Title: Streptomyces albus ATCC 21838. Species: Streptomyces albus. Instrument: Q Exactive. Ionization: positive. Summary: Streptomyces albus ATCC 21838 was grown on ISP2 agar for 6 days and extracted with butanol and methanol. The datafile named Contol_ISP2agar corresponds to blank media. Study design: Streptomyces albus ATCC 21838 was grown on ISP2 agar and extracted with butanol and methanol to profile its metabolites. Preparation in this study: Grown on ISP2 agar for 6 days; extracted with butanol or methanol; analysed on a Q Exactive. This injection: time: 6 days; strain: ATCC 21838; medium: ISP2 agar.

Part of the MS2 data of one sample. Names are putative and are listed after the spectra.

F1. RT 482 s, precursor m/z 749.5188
165.1272[100] <C11H17O+>; 207.1383[83] <C13H19O2+>; 183.1380[77] <C11H19O2+>; 225.1484[76] <C13H21O3+>; 137.1323[70] <C10H17+>; 184.0737[49] <C9H12O4+•>; 161.1319[43] <C12H17+>; 205.1230[41] <C13H17O2+>; 167.1064[40] <C10H15O2+>; 239.1651[40] <C14H23O3+>; 123.1171[39] <C9H15+>; 151.1115[36] <C10H15O+>; 163.1114[35] <C11H15O+>; 147.1168[35] <C11H15+>; 191.1429[35] <C13H19O+>; 109.1016[34] <C8H13+>; 389.2680[34] <C24H37O4+>; 179.1430[34] <C12H19O+>; 731.5080[32] <C43H71O9+ loss of H2O>; 189.1269[32] <C13H17O+>; 221.1533[31] <C14H21O2+>; 249.1844[30] <C16H25O2+>; 457.3298[30]; 121.1013[30] <C9H13+>; 153.1271[30] <C10H17O+>; 95.0859[29] <C7H11+>; 107.0857[29] <C8H11+>; 111.0808[28] <C7H11O+>; 171.1010[28] <C9H15O3+>; 219.1376[28] <C14H19O2+>; 149.0962[27] <C10H13O+>; 181.1221[26] <C11H17O2+>; 375.2547[26] <C23H35O4+>; 231.1738[25]; 175.1480[25] <C13H19+>; 471.3457[25]
F2. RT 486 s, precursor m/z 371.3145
129.0547[100] <C6H9O3+>; 111.0444[81] <C6H7O2+>; 101.0601[49] <C5H9O2+>; 147.0652[34] <C6H11O4+>; 83.0497[6] <C5H7O+>; 285.0099[4]; 91.0580[4]
F3. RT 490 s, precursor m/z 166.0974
124.0870[100] <C6H10N3+ loss of C2H2O>; 166.0973[55] <C8H12N3O+ (precursor)>; 115.9643[22]; 125.0710[8] <C6H9N2O+ loss of C2H3N>; 120.0811[6]; 138.0806[6]; 84.0449[5] <C4H6NO+ loss of C4H6N2>; 116.9720[4]; 142.9670[4]
F4. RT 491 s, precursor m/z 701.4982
167.1430[100] <C11H19O+>; 149.1324[34] <C11H17+>; 109.1014[21] <C8H13+>; 167.1066[20] <C10H15O2+>; 225.1480[18] <C13H21O3+>; 209.1534[18] <C13H21O2+>; 191.1429[17] <C13H19O+>; 207.1378[16] <C13H19O2+>; 459.3452[16]; 95.0859[15] <C7H11+>; 235.1684[14]; 107.0860[14] <C8H11+>; 155.1065[13] <C9H15O2+>; 287.2007[13] <C19H27O2+>; 151.1116[13] <C10H15O+>; 135.0804[13] <C9H11O+>; 121.1012[12] <C9H13+>; 179.1429[12] <C12H19O+>; 81.0704[11] <C6H9+>; 97.0653[10] <C6H9O+>; 441.3346[10]; 137.0957[10] <C9H13O+>; 163.1478[10] <C12H19+>; 359.2586[10] <C23H35O3+>; 135.1167[10] <C10H15+>; 217.1592[10] <C15H21O+>; 161.1322[9] <C12H17+>; 171.1013[9] <C9H15O3+>; 149.0956[9] <C10H13O+>; 127.0756[9] <C7H11O2+>; 99.0811[9] <C6H11O+>; 153.1272[8] <C10H17O+>; 111.0806[8] <C7H11O+>; 139.1115[8] <C9H15O+>; 123.1168[8] <C9H15+>; 173.1321[8] <C13H17+>
F5. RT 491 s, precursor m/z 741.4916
741.4907[100] <C42H70NaO9+ (precursor)>; 265.1409[92] <C13H22NaO4+>; 723.4798[86] <C42H68NaO8+ loss of H2O>; 399.2501[58] <C23H36NaO4+>; 499.3394[40] <C29H48NaO5+>; 365.2296[39] <C19H34NaO5+>; 481.3289[23] <C29H46NaO4+>; 515.3341[6] <C29H48NaO6+>; 697.5009[5] <C41H70NaO7+ loss of CO2>; 679.4915[4] <C41H68NaO6+ loss of CH2O3>; 380.3159[4]
F6. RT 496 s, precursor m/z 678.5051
537.4864[100]; 95.0858[49] <C7H11+>; 109.1012[37] <C8H13+>; 123.1169[22] <C9H15+>; 81.0703[22] <C6H9+>; 97.1015[20] <C7H13+>; 83.0861[20] <C6H11+>; 111.1172[17] <C8H15+>; 137.1322[8] <C10H17+>; 537.4114[7]; 175.1473[7]; 428.4639[5]; 85.1018[5] <C6H13+>; 553.4536[4]; 466.1580[4]; 238.8755[4]; 468.4039[4] <C28H54NO4+>; 103.8734[4]
F7. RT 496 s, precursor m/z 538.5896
538.5917[100] <C36H76NO+ (precursor)>; 520.5808[16] <C36H74N+ loss of H2O>; 283.2821[11]; 282.2769[9]; 282.3164[7] <C19H40N+>; 286.3099[5] <C18H40NO+>; 281.2949[2]; 299.0611[1]; 300.3076[1]; 85.1019[1] <C6H13+>; 167.0556[1]; 82.8830[1]
F8. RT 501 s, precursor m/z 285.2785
229.2160[100] <C14H29O2+ loss of C4H8>; 85.1017[48] <C6H13+>; 233.8994[35]; 89.0601[35]; 103.0757[24] <C5H11O2+>; 116.9721[15]; 238.8790[14]; 261.8949[12]; 117.0912[12] <C6H13O2+>; 83.0861[7] <C6H11+>; 81.0704[6] <C6H9+>; 247.2267[5]; 97.1015[5] <C7H13+>; 187.1693[5] <C11H23O2+ loss of C7H14>; 97.0652[4] <C6H9O+>; 109.1012[4] <C8H13+>; 135.1171[4] <C10H15+>; 146.1067[4]; 101.0598[4]; 173.1536[4]; 153.1274[3]; 139.1122[3]; 267.2902[3]
F9. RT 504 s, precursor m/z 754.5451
235.1690[100] <C15H23O2+>; 225.1480[84] <C13H21O3+>; 237.1847[58] <C15H25O2+>; 253.1790[56]; 137.0960[55] <C9H13O+>; 217.1584[48] <C15H21O+>; 441.3363[44]; 179.1429[44] <C12H19O+>; 165.1273[42] <C11H17O+>; 183.1377[41] <C11H19O2+>; 359.2578[39] <C23H35O3+>; 207.1378[38] <C13H19O2+>; 167.1067[33] <C10H15O2+>; 341.2472[26] <C23H33O2+>; 189.1637[21] <C14H21+>; 185.1173[21] <C10H17O3+>; 147.1169[20] <C11H15+>; 163.1115[19] <C11H15O+>; 109.1014[19] <C8H13+>; 701.4993[18] <C42H69O8+ loss of 2 H2O + NH3>; 459.3469[18] <C29H47O4+>; 137.1322[17] <C10H17+>; 161.1321[15] <C12H17+>; 219.1743[15] <C15H23O+>; 149.0960[14] <C10H13O+>; 307.2277[13] <C19H31O3+>; 719.4990[13]; 121.1012[13] <C9H13+>; 429.2983[12]; 107.0857[12] <C8H11+>; 123.1171[12] <C9H15+>; 385.3102[12] <C26H41O2+>; 199.1478[12] <C15H19+>; 289.2162[11] <C19H29O2+>; 171.1013[11] <C9H15O3+>; 163.1478[11] <C12H19+>
F10. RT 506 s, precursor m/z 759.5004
741.4905[100] <C42H70NaO9+ loss of H2O>; 759.5011[99] <C42H72NaO10+ (precursor)>; 517.3501[49] <C29H50NaO6+>; 417.2607[30] <C23H38NaO5+>; 499.3389[20] <C29H48NaO5+>; 265.1410[5] <C13H22NaO4+>; 535.3251[4] <C28H48NaO8+>; 723.4786[3]
F11. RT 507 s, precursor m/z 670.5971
383.3149[100] <C23H43O4+>; 411.3460[79] <C25H47O4+>; 95.0859[71] <C7H11+>; 397.3308[70] <C24H45O4+>; 85.0653[55] <C5H9O+>; 109.1015[52] <C8H13+>; 81.0704[50] <C6H9+>; 551.5031[49] <C35H67O4+>; 97.1015[41] <C7H13+>; 123.1169[37] <C9H15+>; 83.0861[36] <C6H11+>; 111.1171[26] <C8H15+>; 99.0809[22] <C6H11O+>; 537.4885[20] <C34H65O4+>; 137.1322[20] <C10H17+>; 85.1017[18] <C6H13+>; 151.1481[13] <C11H19+>; 125.1326[11] <C9H17+>; 447.3474[8]; 523.4698[7]; 425.3607[6]
F12. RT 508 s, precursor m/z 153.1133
153.1133[100] <C7H13N4+ (precursor)>; 112.0872[90] <C5H10N3+ loss of C2H3N>; 136.0869[30] <C7H10N3+ loss of NH3>; 110.0714[28] <C5H8N3+ loss of C2H5N>; 111.0919[24] <C6H11N2+ loss of CH2N2>; 95.0609[16] <C5H7N2+ loss of C2H6N2>; 85.0767[16] <C4H9N2+ loss of C3H4N2>; 89.0022[10]; 111.0794[8]
F13. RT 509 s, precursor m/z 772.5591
235.1691[100] <C15H23O2+>; 225.1478[75]; 237.1843[61]; 217.1583[52] <C15H21O+>; 441.3362[51]; 137.0963[51] <C9H13O+>; 754.5000[50]; 179.1431[47] <C12H19O+>; 165.1270[46] <C11H17O+>; 207.1376[43] <C13H19O2+>; 183.1373[41]; 253.1794[39] <C15H25O3+>; 167.1068[38] <C10H15O2+>; 341.2476[29] <C23H33O2+>; 359.2575[27] <C23H35O3+>; 163.1118[26] <C11H15O+>; 185.1169[22] <C10H17O3+>; 189.1635[22] <C14H21+>; 171.1014[21] <C9H15O3+>; 516.3358[20]; 137.1323[20] <C10H17+>; 701.5021[18] <C42H69O8+ loss of H9NO3>; 530.3493[12]; 109.1017[11] <C8H13+>; 529.3505[11]; 111.0805[11] <C7H11O+>; 149.0962[11] <C10H13O+>; 161.1319[10] <C12H17+>; 461.3250[10]; 459.3466[10]; 307.2265[10] <C19H31O3+>; 263.1635[9]; 123.1168[9] <C9H15+>; 279.1559[9]; 147.1165[9] <C11H15+>; 119.0860[9] <C9H11+>
F14. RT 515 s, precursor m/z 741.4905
741.4901[100] <C42H70NaO9+ (precursor)>; 515.3340[97] <C29H48NaO6+>; 723.4799[74] <C42H68NaO8+ loss of H2O>; 499.3390[70] <C29H48NaO5+>; 265.1407[48] <C13H22NaO4+>; 399.2503[18] <C23H36NaO4+>; 481.3287[12] <C29H46NaO4+>; 365.2291[9] <C19H34NaO5+>; 249.1462[4] <C13H22NaO3+>; 405.2607[4] <C22H38NaO5+>; 471.3472[3]; 515.2575[3]; 299.0602[3]; 301.8206[3]
F15. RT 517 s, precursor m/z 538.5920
538.5917[100] <C36H76NO+ (precursor)>; 520.5818[17] <C36H74N+ loss of H2O>; 283.2819[11]; 282.3154[10] <C19H40N+>; 282.2786[7]; 286.3090[4]; 301.0582[1]; 281.2956[1]; 85.1015[1] <C6H13+>; 97.1013[1] <C7H13+>; 268.2206[1]; 463.3093[1]; 170.0916[1]
F16. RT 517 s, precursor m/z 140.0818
98.0717[100] <C4H8N3+ loss of C2H2O>; 140.0817[74] <C6H10N3O+ (precursor)>; 122.0715[53] <C6H8N3+ loss of H2O>; 116.9721[53]; 99.0558[46] <C4H7N2O+ loss of C2H3N>; 123.0919[12]; 97.0764[9] <C5H9N2+ loss of HNCO>; 99.0920[7]; 98.9615[7]; 82.0658[6] <C5H8N+ loss of CH2N2O>; 123.0553[6] <C6H7N2O+ loss of NH3>; 81.0454[4] <C4H5N2+ loss of C2H5NO>
F17. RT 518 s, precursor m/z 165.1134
165.1134[100] <C8H13N4+ (precursor)>; 124.0869[60] <C6H10N3+ loss of C2H3N>; 83.0245[39]; 148.0865[32] <C8H10N3+ loss of NH3>; 83.0610[26] <C4H7N2+ loss of C4H6N2>; 122.0713[25] <C6H8N3+ loss of C2H5N>; 123.0667[15] <C5H7N4+ loss of C3H6>; 97.0764[14] <C5H9N2+ loss of C3H4N2>; 123.0917[12] <C7H11N2+ loss of CH2N2>; 125.0947[10]; 107.0605[9] <C6H7N2+ loss of C2H6N2>; 124.0508[9]; 138.1025[9] <C7H12N3+ loss of HCN>; 111.0917[9] <C6H11N2+ loss of C2H2N2>; 137.0962[8]; 137.0596[6]; 119.0860[5]; 136.0872[4] <C7H10N3+ loss of CH3N>; 109.1012[4]; 137.1318[4]; 81.0452[4] <C4H5N2+ loss of C4H8N2>; 110.0712[4] <C5H8N3+ loss of C3H5N>; 109.0765[3] <C6H9N2+ loss of C2H4N2>; 123.0798[3]; 95.0860[3]; 112.0879[3] <C5H10N3+ loss of C3H3N>; 98.0718[2]; 82.0660[2]; 147.0796[2]
F18. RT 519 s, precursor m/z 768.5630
235.1689[100] <C15H23O2+>; 199.1323[64] <C11H19O3+>; 137.0960[56] <C9H13O+>; 167.1065[49] <C10H15O2+>; 253.1793[48] <C15H25O3+>; 239.1638[47] <C14H23O3+>; 217.1585[40] <C15H21O+>; 183.1377[38] <C11H19O2+>; 165.1272[37] <C11H17O+>; 359.2580[29] <C23H35O3+>; 179.1428[29] <C12H19O+>; 441.3361[25]; 225.1483[25] <C13H21O3+>; 189.1634[23] <C14H21+>; 185.1171[21] <C10H17O3+>; 207.1376[20] <C13H19O2+>; 163.1117[20] <C11H15O+>; 149.0959[18] <C10H13O+>; 161.1323[17] <C12H17+>; 237.1847[16] <C15H25O2+>; 341.2477[16] <C23H33O2+>; 137.1325[16] <C10H17+>; 109.1015[16] <C8H13+>; 121.1014[13] <C9H13+>; 147.1169[13] <C11H15+>; 111.0806[12] <C7H11O+>; 459.3454[11]; 123.1169[11] <C9H15+>; 105.0703[11] <C8H9+>; 107.0856[11] <C8H11+>; 125.0962[11] <C8H13O+>; 151.1116[10] <C10H15O+>; 199.1481[10] <C15H19+>; 219.1745[9] <C15H23O+>; 163.1479[9] <C12H19+>; 95.0860[9] <C7H11+>

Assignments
F1 (749.5188): Formula only (level 4): C43H72O10, [M+H]+.
F2 (371.3145): Putatively Di(2-ethylhexyl) adipate (C22H42O4, [M+H]+): CCCCC(CC)COC(=O)CCCCC(=O)OCC(CC)CCCC
F3 (166.0974): Likely formula C8H11N3O ([M+H]+, ion C8H12N3O+). Class: Organonitrogen compounds. Confidence 0.95.
Possible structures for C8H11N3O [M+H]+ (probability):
- N-(4,6-dimethylpyrimidin-2-yl)acetamide, CC(=O)Nc1nc(C)cc(C)n1: 0.05
- N-(2,5-dimethylpyrimidin-4-yl)acetamide, CC(=O)Nc1nc(C)ncc1C (in silico): 0.05
- other: 0.90
F4 (701.4982): Composition C42H69O8+; not identified further. Another ion of the same compound would help confirm this.
F5 (741.4916): Likely formula C42H70O9 ([M+Na]+, ion C42H70NaO9+).
Possible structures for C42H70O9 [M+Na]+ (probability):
- CCC1CCC(C2(C)CCC3(CC=CC4(OC(C(CC)C(=O)C(C)C(O)C(C)C5OC(C(CC)C(=O)O)CCC5C)C(C)CC4C)O3)O2)OC1C (in silico): 0.08
- CCC(C(=O)O)C1CCC(C)C(C(C)CC(C)C(=O)C(CC)C2OC3(C=CCC4(CCC(C)(C5CCC(O)(CC)C(C)O5)O4)O3)C(C)CC2C)O1 (in silico): 0.03
- other: 0.89
F6 (678.5051): Fragments are those of a phosphatidylethanolamine. Mass fits PE 31:0, C36H72NO8P, as [M+H]+.
F7 (538.5896): Likely formula C36H75NO ([M+H]+, ion C36H76NO+). Class: Organonitrogen compounds. Confidence 0.92.
Possible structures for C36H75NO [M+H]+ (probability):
- N-octadecyloctadecan-1-amine oxide, CCCCCCCCCCCCCCCCCC[NH+]([O-])CCCCCCCCCCCCCCCCCC: 0.36
- 1-(octadecylamino)octadecan-2-ol, CCCCCCCCCCCCCCCCCCNCC(O)CCCCCCCCCCCCCCCC: 0.05
- other: 0.59
F8 (285.2785): Likely formula C18H36O2 ([M+H]+, ion C18H37O2+).
F9 (754.5451): Likely formula C42H72O10 ([M+NH4]+, ion C42H76NO10+). Class: Prenol lipids.
Possible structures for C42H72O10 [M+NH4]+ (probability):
- CCC(C(=O)O)C1CCC(C)C(C(C)C(O)C(C)C(=O)C(CC)C2OC3(CCCC4(CCC(C)(C5CCC(O)(CC)C(C)O5)O4)O3)C(C)CC2C)O1: 0.22
- CCC(C=O)C1CCC(C)C(C(C)C(O)C(C)C(=O)C(CC)C2OC3(CCC(O)C4(CCC(C)(C5CCC(O)(CC)C(C)O5)O4)O3)C(C)CC2C)O1: 0.10
- CCCCCC(OC(C)O)C1(C)CCC2(CC=CC3(OC(C(CC)C(=O)C(C)C(O)C(C)C4OC(C(CC)C(=O)O)CCC4C)C(C)CC3C)O2)O1: 0.07
- CCC(C(=O)O)C1CCC(C)C(C(C)C(O)C(C)C(=O)C(CC)C2OC3(C=CCC4(CCC(C)(CCCC(O)(CC)C(C)O)O4)O3)C(C)CC2C)O1: 0.05
- other: 0.56
F10 (759.5004): Likely formula C42H72O10 ([M+Na]+, ion C42H72NaO10+). Class: Prenol lipids. Confidence 0.98.
Possible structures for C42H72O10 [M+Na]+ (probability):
- CCC(C(=O)O)C1CCC(C)C(C(C)C(O)C(C)C(=O)C(CC)C2OC3(CCCC4(CCC(C)(C5CCC(O)(CC)C(C)O5)O4)O3)C(C)CC2C)O1: 0.15
- CCC(C(=O)O)C1CCC(C)C(C(C)C(O)C(C)C(=O)C(CC)C2OC3(C=CCC4(CCC(C)(CCCC(O)(CC)C(C)O)O4)O3)C(C)CC2C)O1: 0.09
- CCCCCC(OC(C)O)C1(C)CCC2(CC=CC3(OC(C(CC)C(=O)C(C)C(O)C(C)C4OC(C(CC)C(=O)O)CCC4C)C(C)CC3C)O2)O1: 0.08
- other: 0.68
F11 (670.5971): triacylglycerol; TG 37:0; C40H76O6; [M+NH4]+.
F12 (153.1133): Composition C7H13N4+; not identified further.
F13 (772.5591): Likely formula C42H74O11 ([M+NH4]+, ion C42H78NO11+).
F14 (741.4905): Likely formula C42H70O9 ([M+Na]+, ion C42H70NaO9+). Class: Prenol lipids. Confidence 0.98.
Possible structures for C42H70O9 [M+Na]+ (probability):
- CCC1CCC(C2(C)CCC3(CC=CC4(OC(C(CC)C(=O)C(C)C(O)C(C)C5OC(C(CC)C(=O)O)CCC5C)C(C)CC4C)O3)O2)OC1C (in silico): 0.08
- CCC(C(=O)O)C1CCC(C)C(C(C)CC(C)C(=O)C(CC)C2OC3(C=CCC4(CCC(C)(C5CCC(O)(CC)C(C)O5)O4)O3)C(C)CC2C)O1 (in silico): 0.03
- other: 0.89
F15 (538.5920): Likely formula C36H75NO ([M+H]+, ion C36H76NO+). Class: Organonitrogen compounds.
Possible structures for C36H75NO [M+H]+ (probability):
- N-octadecyloctadecan-1-amine oxide, CCCCCCCCCCCCCCCCCC[NH+]([O-])CCCCCCCCCCCCCCCCCC: 0.36
- 1-(octadecylamino)octadecan-2-ol, CCCCCCCCCCCCCCCCCCNCC(O)CCCCCCCCCCCCCCCC: 0.05
- other: 0.59
F16 (140.0818): Composition C6H10N3O+; not identified further. Class: Organonitrogen compounds.
F17 (165.1134): Composition C8H13N4+; not identified further. Confidence 1.00.
F18 (768.5630): Likely formula C43H74O10 ([M+NH4]+, ion C43H78NO10+). Confidence 0.95.
Possible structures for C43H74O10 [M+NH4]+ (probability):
- CCC(C(=O)C(C)C(O)C(C)C1OC(C)(C(CC)C(=O)O)CCC1C)C1OC2(CCCC3(CCC(C)(C4CCC(O)(CC)C(C)O4)O3)O2)C(C)CC1C: 0.06
- CCC(C(C)=O)C1CCC(C)C(C(C)C(O)C(C)C(=O)C(CC)C2OC3(CCC(O)C4(CCC(C)(C5CCC(O)(CC)C(C)O5)O4)O3)C(C)CC2C)O1: 0.04
- CCC(C(=O)OC)C1CCC(C)C(C(C)C(O)C(C)C(=O)C(CC)C2OC3(CCCC4(CCC(C)(C5CCC(O)(CC)C(C)O5)O4)O3)C(C)CC2C)O1 (in silico): 0.03
- other: 0.87
